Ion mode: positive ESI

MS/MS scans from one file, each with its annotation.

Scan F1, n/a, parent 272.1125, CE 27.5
65.039 | 4 C5H5+; 69.034 | 3;
85.029 | 9 C4H5O2+ (loss of C8H13NO4); 92.050 | 52 C6H6N+ (loss of C6H12O6);
93.058 | 4; 94.066 | 8 C6H8N+ (loss of C6H10O6);
97.029 | 2; 110.060 | 100 C6H8NO+ (loss of C6H10O5);
152.070 | 2; 254.102 | 3;
272.113 | 29 C12H18NO6+ (precursor)
-> Ion C12H18NO6+, likely [M+H]+ of C12H17NO6; structure open.

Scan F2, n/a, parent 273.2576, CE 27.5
67.055 | 33 C5H7+; 69.071 | 45 C5H9+;
81.071 | 71 C6H9+ (loss of C14H24); 93.071 | 52 C7H9+ (loss of C13H24);
95.086 | 81 C7H11+ (loss of C13H22); 105.070 | 35 C8H9+ (loss of C12H24);
107.086 | 60 C8H11+ (loss of C12H22); 109.102 | 62 C8H13+ (loss of C12H20);
119.086 | 33 C9H11+ (loss of C11H22); 121.102 | 60 C9H13+ (loss of C11H20);
123.117 | 43 C9H15+ (loss of C11H18); 149.132 | 46 C11H17+ (loss of C9H16);
217.195 | 30 C16H25+ (loss of C4H8); 273.258 | 100 C20H33+ (precursor)
-> Ion formula C20H33+; adduct and structure open.

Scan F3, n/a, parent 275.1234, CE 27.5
60.082 | 20 C3H10N+; 84.045 | 99 C4H6NO+ (loss of C7H13NO5);
95.061 | 8 C5H7N2+ (loss of C6H12O6); 113.071 | 17 C5H9N2O+ (loss of C6H10O5);
126.091 | 100 C7H12NO+ (loss of C4H7NO5); 130.050 | 37 C5H8NO3+ (loss of C6H11NO3);
143.118 | 11 C7H15N2O+ (loss of C4H4O5); 152.034 | 8;
172.096 | 5 C8H14NO3+ (loss of C3H5NO3); 198.039 | 8 C8H8NO5+ (loss of C3H11NO);
229.118 | 23 C10H17N2O4+ (loss of CH2O2); 257.027 | 9;
257.113 | 6 C11H17N2O5+ (loss of H2O); 275.126 | 6 C11H19N2O6+ (precursor)
-> Ion formula C11H19N2O6+; adduct and structure open. Likely class: Carboxylic acids and derivatives.

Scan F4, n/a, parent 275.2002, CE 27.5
55.055 | 15 C4H7+; 67.055 | 19 C5H7+;
79.055 | 20 C6H7+ (loss of C12H20O2); 81.070 | 20 C6H9+ (loss of C12H18O2);
91.055 | 44 C7H7+ (loss of C11H20O2); 93.070 | 20 C7H9+ (loss of C11H18O2);
105.070 | 60 C8H9+ (loss of C10H18O2); 107.086 | 15 C8H11+ (loss of C10H16O2);
119.086 | 36 C9H11+ (loss of C9H16O2); 131.086 | 15 C10H11+ (loss of C8H16O2);
133.101 | 35 C10H13+ (loss of C8H14O2); 145.101 | 15 C11H13+ (loss of C7H14O2);
147.117 | 24 C11H15+ (loss of C7H12O2); 275.200 | 100 C18H27O2+ (precursor)
-> Ion formula C18H27O2+; adduct and structure open. Likely class: Fatty Acyls.

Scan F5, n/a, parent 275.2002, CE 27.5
55.055 | 11 C4H7+; 67.055 | 12 C5H7+;
79.055 | 13 C6H7+ (loss of C12H20O2); 81.070 | 13 C6H9+ (loss of C12H18O2);
91.055 | 34 C7H7+ (loss of C11H20O2); 93.070 | 13 C7H9+ (loss of C11H18O2);
95.086 | 11 C7H11+ (loss of C11H16O2); 105.070 | 46 C8H9+ (loss of C10H18O2);
119.086 | 38 C9H11+ (loss of C9H16O2); 131.085 | 12 C10H11+ (loss of C8H16O2);
133.101 | 23 C10H13+ (loss of C8H14O2); 147.117 | 26 C11H15+ (loss of C7H12O2);
159.117 | 14 C12H15+ (loss of C6H12O2); 275.200 | 100 C18H27O2+ (precursor)
-> Ion formula C18H27O2+; adduct and structure open. Likely class: Fatty Acyls.

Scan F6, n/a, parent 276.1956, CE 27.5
55.055 | 2; 59.050 | 4 C3H7O+;
101.060 | 2; 118.065 | 15 C8H8N+ (loss of C9H18O2);
132.081 | 5 C9H10N+ (loss of C8H16O2); 133.089 | 3;
146.096 | 5 C10H12N+ (loss of C7H14O2); 176.143 | 67 C12H18N+ (loss of C5H8O2);
177.147 | 1; 276.195 | 100 C17H26NO2+ (precursor)
-> Ion formula C17H26NO2+; adduct and structure open.

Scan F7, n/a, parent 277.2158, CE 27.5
67.055 | 33 C5H7+; 69.071 | 17 C5H9+;
79.055 | 72 C6H7+ (loss of C12H22O2); 81.070 | 36 C6H9+ (loss of C12H20O2);
91.055 | 28 C7H7+ (loss of C11H22O2); 93.070 | 100 C7H9+ (loss of C11H20O2);
95.086 | 26 C7H11+ (loss of C11H18O2); 105.070 | 16 C8H9+ (loss of C10H20O2);
107.086 | 52 C8H11+ (loss of C10H18O2); 109.102 | 16 C8H13+ (loss of C10H16O2);
121.101 | 41 C9H13+ (loss of C9H16O2); 135.117 | 60 C10H15+ (loss of C8H14O2);
149.132 | 27 C11H17+ (loss of C7H12O2); 277.216 | 73 C18H29O2+ (precursor)
-> Ion formula C18H29O2+; adduct and structure open.

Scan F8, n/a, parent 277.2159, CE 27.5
55.055 | 18 C4H7+; 67.055 | 34 C5H7+;
79.055 | 73 C6H7+ (loss of C12H22O2); 81.070 | 39 C6H9+ (loss of C12H20O2);
91.055 | 30 C7H7+ (loss of C11H22O2); 93.070 | 100 C7H9+ (loss of C11H20O2);
95.086 | 25 C7H11+ (loss of C11H18O2); 105.070 | 16 C8H9+ (loss of C10H20O2);
107.086 | 50 C8H11+ (loss of C10H18O2); 121.101 | 44 C9H13+ (loss of C9H16O2);
135.117 | 55 C10H15+ (loss of C8H14O2); 149.132 | 23 C11H17+ (loss of C7H12O2);
235.169 | 23 C15H23O2+ (loss of C3H6); 277.216 | 61 C18H29O2+ (precursor)
-> Ion formula C18H29O2+; adduct and structure open. Likely class: Fatty Acyls.

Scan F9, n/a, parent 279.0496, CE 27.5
131.049 | 43 C9H7O+ (loss of C4H4O6); 153.018 | 12 C7H5O4+ (loss of C6H6O3);
159.044 | 68 C10H7O2+ (loss of C3H4O5); 163.039 | 14 C9H7O3+ (loss of C4H4O4);
177.054 | 33 C10H9O3+ (loss of C3H2O4); 179.034 | 11 C9H7O4+ (loss of C4H4O3);
187.039 | 17 C11H7O3+ (loss of C2H4O4); 205.049 | 100 C11H9O4+ (loss of C2H2O3);
207.029 | 25 C10H7O5+ (loss of C3H4O2); 215.034 | 13 C12H7O4+ (loss of CH2O2 + H2O);
233.044 | 75 C12H9O5+ (loss of CH2O2); 235.024 | 18 C11H7O6+ (loss of C2H4O);
261.039 | 19 C13H9O6+ (loss of H2O); 279.049 | 30 C13H11O7+ (precursor)
-> Ion C13H11O7+, likely [M+H]+ of C13H10O7; structure open.

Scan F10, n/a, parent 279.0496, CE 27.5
131.049 | 43 C9H7O+ (loss of C4H4O6); 153.018 | 12 C7H5O4+ (loss of C6H6O3);
159.044 | 68 C10H7O2+ (loss of C3H4O5); 163.039 | 14 C9H7O3+ (loss of C4H4O4);
177.054 | 33 C10H9O3+ (loss of C3H2O4); 179.034 | 11 C9H7O4+ (loss of C4H4O3);
187.039 | 17 C11H7O3+ (loss of C2H4O4); 205.049 | 100 C11H9O4+ (loss of C2H2O3);
207.029 | 25 C10H7O5+ (loss of C3H4O2); 215.034 | 13 C12H7O4+ (loss of CH2O2 + H2O);
233.044 | 75 C12H9O5+ (loss of CH2O2); 235.024 | 18 C11H7O6+ (loss of C2H4O);
261.039 | 19 C13H9O6+ (loss of H2O); 279.049 | 30 C13H11O7+ (precursor)
-> Ion C13H11O7+, likely [M+H]+ of C13H10O7; structure open.

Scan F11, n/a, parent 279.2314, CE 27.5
55.055 | 7 C4H7+; 67.055 | 99 C5H7+;
69.071 | 7 C5H9+; 79.055 | 10 C6H7+;
81.070 | 100 C6H9+ (loss of C12H22O2); 83.086 | 5 C6H11+ (loss of C12H20O2);
93.070 | 10 C7H9+ (loss of C11H22O2); 95.086 | 74 C7H11+ (loss of C11H20O2);
107.086 | 6 C8H11+ (loss of C10H20O2); 109.101 | 49 C8H13+ (loss of C10H18O2);
121.101 | 5 C9H13+ (loss of C9H18O2); 123.117 | 27 C9H15+ (loss of C9H16O2);
137.132 | 10 C10H17+ (loss of C8H14O2); 279.232 | 30 C18H31O2+ (precursor)
-> Ion formula C18H31O2+; adduct and structure open. Likely class: Fatty Acyls.

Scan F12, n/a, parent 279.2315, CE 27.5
67.055 | 12 C5H7+; 69.071 | 17 C5H9+;
81.070 | 28 C6H9+ (loss of C12H22O2); 93.070 | 12 C7H9+ (loss of C11H22O2);
95.086 | 100 C7H11+ (loss of C11H20O2); 98.976 | 8;
107.086 | 11 C8H11+ (loss of C10H20O2); 109.102 | 14 C8H13+ (loss of C10H18O2);
113.096 | 68 C7H13O+ (loss of C11H18O); 116.986 | 9;
121.101 | 8 C9H13+ (loss of C9H18O2); 149.023 | 17;
159.102 | 13; 279.232 | 26 C18H31O2+ (precursor)
-> Ion formula C18H31O2+; adduct and structure open.

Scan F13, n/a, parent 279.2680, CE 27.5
55.055 | 19 C4H7+; 67.055 | 34 C5H7+;
69.071 | 50 C5H9+; 79.055 | 16 C6H7+;
81.070 | 100 C6H9+ (loss of C13H26O); 83.086 | 22 C6H11+ (loss of C13H24O);
93.070 | 16 C7H9+ (loss of C12H26O); 95.086 | 89 C7H11+ (loss of C12H24O);
107.086 | 18 C8H11+ (loss of C11H24O); 109.101 | 42 C8H13+ (loss of C11H22O);
116.986 | 16; 123.117 | 19 C9H15+ (loss of C10H20O);
137.132 | 20 C10H17+ (loss of C9H18O); 149.023 | 48
-> Ion formula C19H35O+; adduct and structure open.

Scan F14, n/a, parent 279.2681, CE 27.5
55.055 | 31 C4H7+; 57.071 | 21 C4H9+;
67.055 | 25 C5H7+; 69.071 | 100 C5H9+;
81.071 | 61 C6H9+ (loss of C13H26O); 83.086 | 40 C6H11+ (loss of C13H24O);
93.070 | 26 C7H9+ (loss of C12H26O); 95.086 | 58 C7H11+ (loss of C12H24O);
107.086 | 25 C8H11+ (loss of C11H24O); 109.101 | 33 C8H13+ (loss of C11H22O);
121.101 | 20 C9H13+ (loss of C10H22O); 123.117 | 20 C9H15+ (loss of C10H20O);
149.023 | 49; 177.055 | 20
-> Ion formula C19H35O+; adduct and structure open.

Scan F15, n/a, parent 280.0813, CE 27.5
91.055 | 13 C7H7+ (loss of C6H7NO6); 119.049 | 29 C8H7O+ (loss of C5H7NO5);
147.044 | 100 C9H7O2+ (loss of C4H7NO4)
-> Ion formula C13H14NO6+; adduct and structure open. Likely class: Carboxylic acids and derivatives.

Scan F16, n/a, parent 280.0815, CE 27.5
91.055 | 11 C7H7+ (loss of C6H7NO6); 119.049 | 29 C8H7O+ (loss of C5H7NO5);
147.044 | 100 C9H7O2+ (loss of C4H7NO4)
-> Ion formula C13H14NO6+; adduct and structure open. Likely class: Carboxylic acids and derivatives.

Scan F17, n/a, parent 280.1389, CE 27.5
55.055 | 11 C4H7+; 69.034 | 16 C4H5O+;
72.081 | 100 C4H10N+; 76.076 | 9 C3H10NO+;
81.034 | 6 C5H5O+ (loss of C6H17NO6); 85.029 | 15 C4H5O2+ (loss of C7H17NO5);
97.029 | 12 C5H5O2+ (loss of C6H17NO5); 109.029 | 14 C6H5O2+ (loss of C5H17NO5);
118.086 | 26 C5H12NO2+ (loss of C6H10O5); 127.039 | 16 C6H7O3+ (loss of C5H15NO4);
153.018 | 7 C7H5O4+ (loss of C4H17NO3); 170.051 | 11;
244.118 | 7 C11H18NO5+ (loss of 2 H2O); 262.128 | 6 C11H20NO6+ (loss of H2O)
-> Ion C11H22NO7+, likely [M+H]+ of C11H21NO7; structure open.
Possible structures for C11H21NO7 [M+H]+ (probability): 19% CC(C)C(N)C(=O)OCC(O)C(O)C(O)C(O)C=O | 13% CC(C)C(N)C(=O)OCC1(O)OC(CO)C(O)C1O | 9% CC(C)C(N)C(=O)OCC1OC(O)C(O)C(O)C1O | 4% CC(C)C(N)C(=O)OC1C(O)OC(CO)C(O)C1O | 4% Fructosyl valine, CC(C)C(NC1(CO)OC(CO)C(O)C1O)C(=O)O | 51% other

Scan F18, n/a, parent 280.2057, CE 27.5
79.055 | 8 C6H7+; 95.050 | 2;
103.054 | 6 C8H7+ (loss of C12H19N); 105.070 | 100 C8H9+ (loss of C12H17N);
176.143 | 6 C12H18N+ (loss of C8H8); 280.206 | 86 C20H26N+ (precursor)
-> Ion formula C20H26N+; adduct and structure open.

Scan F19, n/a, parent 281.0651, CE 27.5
79.018 | 7 C5H3O+; 83.050 | 3;
111.044 | 4 C6H7O2+ (loss of C7H6O5); 125.023 | 4 C6H5O3+ (loss of C7H8O4);
143.034 | 10 C6H7O4+ (loss of C7H6O3); 153.018 | 100 C7H5O4+ (loss of C6H8O3);
207.029 | 2; 223.024 | 2;
281.066 | 2 C13H13O7+ (precursor)
-> Ion C13H13O7+, likely [M+H]+ of C13H12O7; structure open. Likely class: Benzene and substituted derivatives.

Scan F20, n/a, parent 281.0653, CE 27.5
79.018 | 7 C5H3O+; 83.050 | 3;
111.044 | 5 C6H7O2+ (loss of C7H6O5); 125.023 | 5 C6H5O3+ (loss of C7H8O4);
143.034 | 12 C6H7O4+ (loss of C7H6O3); 153.018 | 100 C7H5O4+ (loss of C6H8O3);
223.024 | 2; 281.065 | 2 C13H13O7+ (precursor)
-> Ion C13H13O7+, likely [M+H]+ of C13H12O7; structure open. Likely class: Benzene and substituted derivatives.

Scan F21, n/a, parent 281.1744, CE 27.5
55.055 | 35 C4H7+; 67.055 | 69 C5H7+;
69.071 | 42 C5H9+; 79.055 | 63 C6H7+;
81.070 | 97 C6H9+; 91.055 | 42 C7H7+ (loss of C9H18O4);
93.070 | 57 C7H9+ (loss of C9H16O4); 95.086 | 100 C7H11+ (loss of C9H14O4);
105.070 | 37 C8H9+ (loss of C8H16O4); 107.086 | 22 C8H11+ (loss of C8H14O4);
109.101 | 25 C8H13+ (loss of C8H12O4); 123.117 | 23 C9H15+ (loss of C7H10O4);
137.132 | 32 C10H17+ (loss of C6H8O4); 147.117 | 26 C11H15+ (loss of C5H10O4)
-> Ion formula C16H25O4+; adduct and structure open.

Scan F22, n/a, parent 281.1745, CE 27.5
55.055 | 43 C4H7+; 67.055 | 100 C5H7+;
69.071 | 43 C5H9+; 79.055 | 99 C6H7+;
81.070 | 84 C6H9+; 83.050 | 35 C5H7O+ (loss of C11H18O3);
91.055 | 73 C7H7+ (loss of C9H18O4); 93.070 | 79 C7H9+ (loss of C9H16O4);
95.086 | 72 C7H11+ (loss of C9H14O4); 105.070 | 66 C8H9+ (loss of C8H16O4);
109.101 | 35 C8H13+ (loss of C8H12O4); 119.086 | 38 C9H11+ (loss of C7H14O4);
147.117 | 40 C11H15+ (loss of C5H10O4); 281.174 | 33 C16H25O4+ (precursor)
-> Ion formula C16H25O4+; adduct and structure open.

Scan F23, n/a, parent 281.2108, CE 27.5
67.055 | 26 C5H7+; 71.050 | 28 C4H7O+;
81.070 | 100 C6H9+; 93.070 | 42 C7H9+ (loss of C10H20O3);
95.086 | 87 C7H11+ (loss of C10H18O3); 107.086 | 29 C8H11+ (loss of C9H18O3);
109.101 | 29 C8H13+ (loss of C9H16O3); 123.081 | 32 C8H11O+ (loss of C9H18O2);
135.117 | 46 C10H15+ (loss of C7H14O3); 153.127 | 26 C10H17O+ (loss of C7H12O2);
159.117 | 57; 195.138 | 49 C12H19O2+ (loss of C5H10O);
245.190 | 30 C17H25O+ (loss of 2 H2O); 263.200 | 38 C17H27O2+ (loss of H2O)
-> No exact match. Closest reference: 8-hydroxy-8-(3-octyloxiran-2-yl)octanoic acid, CCCCCCCCC1OC1C(O)CCCCCCC(=O)O ([M+H-2H2O]+ 279.2319), shifted by +1.9793 (+O -CH2). Ion formula C17H29O3+. The scaffold is a hypothesis.

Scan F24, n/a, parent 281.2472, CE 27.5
55.055 | 13 C4H7+; 67.055 | 15 C5H7+;
69.071 | 39 C5H9+; 81.071 | 31 C6H9+;
83.086 | 30 C6H11+ (loss of C12H22O2); 93.070 | 22 C7H9+ (loss of C11H24O2);
95.086 | 100 C7H11+ (loss of C11H22O2); 107.086 | 22 C8H11+ (loss of C10H22O2);
109.101 | 22 C8H13+ (loss of C10H20O2); 113.096 | 42 C7H13O+ (loss of C11H20O);
137.096 | 18 C9H13O+ (loss of C9H20O); 149.132 | 20 C11H17+ (loss of C7H16O2);
245.226 | 23 C18H29+ (loss of 2 H2O); 281.248 | 33 C18H33O2+ (precursor)
-> Ion formula C18H33O2+; adduct and structure open.

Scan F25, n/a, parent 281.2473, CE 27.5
55.055 | 22 C4H7+; 67.055 | 28 C5H7+;
69.071 | 44 C5H9+; 81.071 | 42 C6H9+;
83.086 | 27 C6H11+ (loss of C12H22O2); 93.070 | 28 C7H9+ (loss of C11H24O2);
95.086 | 100 C7H11+ (loss of C11H22O2); 107.086 | 25 C8H11+ (loss of C10H22O2);
109.101 | 35 C8H13+ (loss of C10H20O2); 113.096 | 33 C7H13O+ (loss of C11H20O);
135.117 | 16 C10H15+ (loss of C8H18O2); 149.133 | 16 C11H17+ (loss of C7H16O2);
245.226 | 27 C18H29+ (loss of 2 H2O); 281.247 | 18 C18H33O2+ (precursor)
-> Ion formula C18H33O2+; adduct and structure open. Likely class: Fatty Acyls.

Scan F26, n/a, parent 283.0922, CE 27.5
59.061 | 47 C2H7N2+; 139.039 | 36 C7H7O3+ (loss of C5H8N2O3);
142.050 | 35 C6H8NO3+ (loss of C6H7NO3); 149.071 | 38 C8H9N2O+ (loss of C4H6O5);
177.066 | 47 C9H9N2O2+ (loss of C3H6O4); 178.050 | 39 C9H8NO3+ (loss of C3H7NO3);
192.029 | 42 C9H6NO4+ (loss of C3H9NO2); 205.060 | 43 C10H9N2O3+ (loss of C2H6O3);
206.045 | 38 C10H8NO4+ (loss of C2H7NO2); 224.055 | 33 C10H10NO5+ (loss of C2H5NO);
225.063 | 48 C10H11NO5+•; 233.055 | 43 C11H9N2O4+ (loss of CH6O2);
265.082 | 61 C12H13N2O5+ (loss of H2O); 283.092 | 100 C12H15N2O6+ (precursor)
-> Ion formula C12H15N2O6+; adduct and structure open.

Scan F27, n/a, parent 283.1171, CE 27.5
55.055 | 20 C4H7+; 69.071 | 19 C5H9+;
81.070 | 15 C6H9+; 83.086 | 10 C6H11+;
93.070 | 16 C7H9+ (loss of C7H10O6); 95.086 | 13 C7H11+ (loss of C7H8O6);
97.102 | 15 C7H13+ (loss of C7H6O6); 109.065 | 10 C7H9O+ (loss of C7H10O5);
123.044 | 12 C7H7O2+ (loss of C7H12O4); 137.060 | 61 C8H9O2+ (loss of C6H10O4);
151.039 | 100 C8H7O3+ (loss of C6H12O3); 197.081 | 77 C10H13O4+ (loss of C4H6O2);
225.076 | 28 C11H13O5+ (loss of C3H6O); 265.252 | 12
-> Ion formula C14H19O6+; adduct and structure open.

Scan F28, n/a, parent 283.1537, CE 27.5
55.055 | 14 C4H7+; 67.055 | 23 C5H7+;
79.055 | 35 C6H7+; 81.071 | 26 C6H9+;
93.070 | 44 C7H9+ (loss of C8H14O5); 95.086 | 44 C7H11+ (loss of C8H12O5);
107.086 | 33 C8H11+ (loss of C7H12O5); 121.101 | 15 C9H13+ (loss of C6H10O5);
135.117 | 55 C10H15+ (loss of C5H8O5); 145.101 | 32 C11H13+ (loss of C4H10O5);
163.112 | 77 C11H15O+ (loss of C4H8O4); 181.122 | 18 C11H17O2+ (loss of C4H6O3);
227.128 | 100 C12H19O4+ (loss of C3H4O); 283.153 | 20 C15H23O5+ (precursor)
-> Ion C15H23O5+, likely [M+H]+ of C15H22O5; structure open.

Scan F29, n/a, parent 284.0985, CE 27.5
110.035 | 2; 135.030 | 3;
152.057 | 100 C5H6N5O+ (loss of C5H8O4); 153.041 | 10 C5H5N4O2+ (loss of C5H9NO3)
-> Ion C10H14N5O5+, likely [M+H]+ of C10H13N5O5; structure open. Likely class: Purine nucleosides.
Possible structures for C10H13N5O5 [M+H]+ (probability): 43% Guanosine, Nc1nc2c(ncn2C2OC(CO)C(O)C2O)c(=O)[nH]1 | 57% other

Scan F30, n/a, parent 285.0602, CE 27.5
69.034 | 12 C4H5O+; 81.034 | 15 C5H5O+;
95.049 | 5 C6H7O+ (loss of C6H6O7); 97.029 | 20 C5H5O2+ (loss of C7H8O6);
115.039 | 6 C5H7O3+ (loss of C7H6O5); 143.034 | 8 C6H7O4+ (loss of C6H6O4);
153.018 | 100 C7H5O4+ (loss of C5H8O4); 179.033 | 5 C9H7O4+ (loss of C3H6O4);
193.122 | 7; 205.049 | 9 C11H9O4+ (loss of CH4O4);
207.029 | 12 C10H7O5+ (loss of C2H6O3); 221.043 | 5;
249.039 | 4 C12H9O6+ (loss of 2 H2O); 267.049 | 8 C12H11O7+ (loss of H2O)
-> Ion formula C12H13O8+; adduct and structure open.

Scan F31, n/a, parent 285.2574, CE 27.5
67.055 | 33 C5H7+; 81.070 | 60 C6H9+;
93.070 | 32 C7H9+ (loss of C14H24); 95.086 | 44 C7H11+ (loss of C14H22);
105.070 | 25 C8H9+ (loss of C13H24); 107.086 | 26 C8H11+ (loss of C13H22);
109.101 | 33 C8H13+ (loss of C13H20); 119.086 | 24 C9H11+ (loss of C12H22);
121.101 | 30 C9H13+ (loss of C12H20); 135.117 | 27 C10H15+ (loss of C11H18);
161.133 | 26 C12H17+ (loss of C9H16); 175.148 | 25 C13H19+ (loss of C8H14);
203.179 | 33 C15H23+ (loss of C6H10); 285.257 | 100 C21H33+ (precursor)
-> Ion formula C21H33+; adduct and structure open. Likely class: Steroids and steroid derivatives.
Possible structures (probability): 45% pregnanediol, CC(O)C1CCC2C3CCC4CC(O)CCC4(C)C3CCC12C as [M+H-2H2O]+ | 4% 5alpha-pregnene-3beta-ol, C=CC1CCC2C3CCC4CC(O)CCC4(C)C3CCC12C as [M+H-H2O]+ | 51% other

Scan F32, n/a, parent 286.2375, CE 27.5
55.055 | 4; 56.966 | 4;
57.071 | 36 C4H9+; 67.055 | 9 C5H7+;
69.071 | 7 C5H9+; 71.086 | 24 C5H11+;
76.040 | 100 C2H6NO2+; 81.071 | 11 C6H9+;
85.102 | 11 C6H13+; 95.086 | 19 C7H11+ (loss of C9H21NO3);
109.102 | 6 C8H13+ (loss of C8H19NO3); 199.045 | 7;
211.206 | 7 C14H27O+ (loss of C2H5NO2); 241.003 | 4
-> Gly-C14:0, CCCCCCCCCCCCCC(=O)NCC(=O)O or a close isomer (C16H31NO3, [M+H]+). Likely class: Carboxylic acids and derivatives.
Possible structures for C16H31NO3 [M+H]+ (probability): 99% Gly-C14:0, CCCCCCCCCCCCCC(=O)NCC(=O)O | 1% other

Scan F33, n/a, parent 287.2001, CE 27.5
67.055 | 8 C5H7+; 79.055 | 10 C6H7+;
81.070 | 8 C6H9+; 91.055 | 11 C7H7+ (loss of C12H20O2);
93.070 | 26 C7H9+ (loss of C12H18O2); 95.086 | 5 C7H11+ (loss of C12H16O2);
105.070 | 15 C8H9+ (loss of C11H18O2); 107.086 | 13 C8H11+ (loss of C11H16O2);
109.101 | 19 C8H13+ (loss of C11H14O2); 119.086 | 10 C9H11+ (loss of C10H16O2);
121.101 | 100 C9H13+ (loss of C10H14O2); 133.101 | 8 C10H13+ (loss of C9H14O2);
135.117 | 7 C10H15+ (loss of C9H12O2); 287.200 | 14 C19H27O2+ (precursor)
-> Ion formula C19H27O2+; adduct and structure open.
